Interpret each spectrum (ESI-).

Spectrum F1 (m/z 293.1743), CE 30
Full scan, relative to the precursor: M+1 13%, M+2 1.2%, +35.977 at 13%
(71.012,7%)[C3H3O2-]  (220.145,36%)[C14H20O2-•]  (221.153,100%)[C14H21O2- (C3H4O2 lost)]  (236.104,100%)[C13H16O4-•]  (293.176,18%)[precursor]
Result: Likely formula C17H26O4 ([M-H]-, ion C17H25O4-). Confidence 0.99. RT = 1.2 min.
Candidates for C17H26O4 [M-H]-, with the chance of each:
  CC(C)(C)C1=CC(O)(CCC(=O)O)C=C(C(C)(C)C)C1=O: 37%
  CCOC(=O)C1=CC(O)(C(C)(C)C)C(=O)C(C(C)(C)C)=C1: 4%
  (3,5-ditert-butyl-4-hydroxyphenyl) 3-hydroxypropanoate, CC(C)(C)c1cc(OC(=O)CCO)cc(C(C)(C)C)c1O: 4%
  none of these: 55%

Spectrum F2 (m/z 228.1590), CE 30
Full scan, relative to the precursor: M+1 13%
(69.978,1%)  (167.143,18%)[C11H19O- (CH3NO2 lost)]  (201.847,2%)  (210.148,2%)[C12H20NO2- (H2O lost)]  (211.132,21%)[C12H19O3- (NH3 lost)]  (228.159,100%)[precursor]
Result: Likely formula C12H23NO3 ([M-H]-, ion C12H22NO3-). Likely class: Fatty Acyls. Confidence 0.99. RT = 1.5 min.
Candidates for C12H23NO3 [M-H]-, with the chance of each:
  12-amino-12-oxododecanoic acid, NC(=O)CCCCCCCCCCC(=O)O (in silico): 12%
  none of these: 88%

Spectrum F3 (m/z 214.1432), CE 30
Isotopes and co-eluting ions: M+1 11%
(66.964,4%)  (148.110,1%)  (153.127,29%)[C10H17O- (CH3NO2 lost)]  (170.154,1%)[C10H20NO- (CO2 lost)]  (177.901,22%)  (178.901,1%)  (196.133,4%)[C11H18NO2- (H2O lost)]  (197.117,28%)[C11H17O3- (NH3 lost)]  (214.143,100%)[precursor]
Result: Likely formula C11H21NO3 ([M-H]-, ion C11H20NO3-). Confidence 0.98. RT = 1.5 min.
Candidates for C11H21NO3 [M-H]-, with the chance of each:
  11-amino-11-oxoundecanoic acid, NC(=O)CCCCCCCCCC(=O)O (in silico): 15%
  none of these: 85%

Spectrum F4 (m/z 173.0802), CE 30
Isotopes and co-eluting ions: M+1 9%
(111.080,100%)[C7H11O- (CH2O3 lost)]  (129.090,11%)[C7H13O2- (CO2 lost)]  (136.861,12%)  (173.080,63%)[precursor]
Result: Putatively Suberic acid (C8H14O4, [M-H]-): O=C(O)CCCCCCC(=O)O In shorthand, FA 8:1;O2. RT = 1.5 min

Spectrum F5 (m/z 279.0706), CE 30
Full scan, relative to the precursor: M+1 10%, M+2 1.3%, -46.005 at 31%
(64.908,9%)  (89.023,38%)[C3H5O3-]  (178.083,10%)  (233.065,100%)[C9H13O7- (CH2O2 lost)]  (238.151,11%)
Result: Composition C10H15O9-; not identified further. Confidence 0.93. RT = 1.6 min

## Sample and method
Organism: Homo sapiens
MS platform: Thermo Q Exactive Plus Orbitrap
Material: jejunum lumen supernatant
Time: time point 1
Method: HILIC, negative mode
Sample: factor: Time point 1
Data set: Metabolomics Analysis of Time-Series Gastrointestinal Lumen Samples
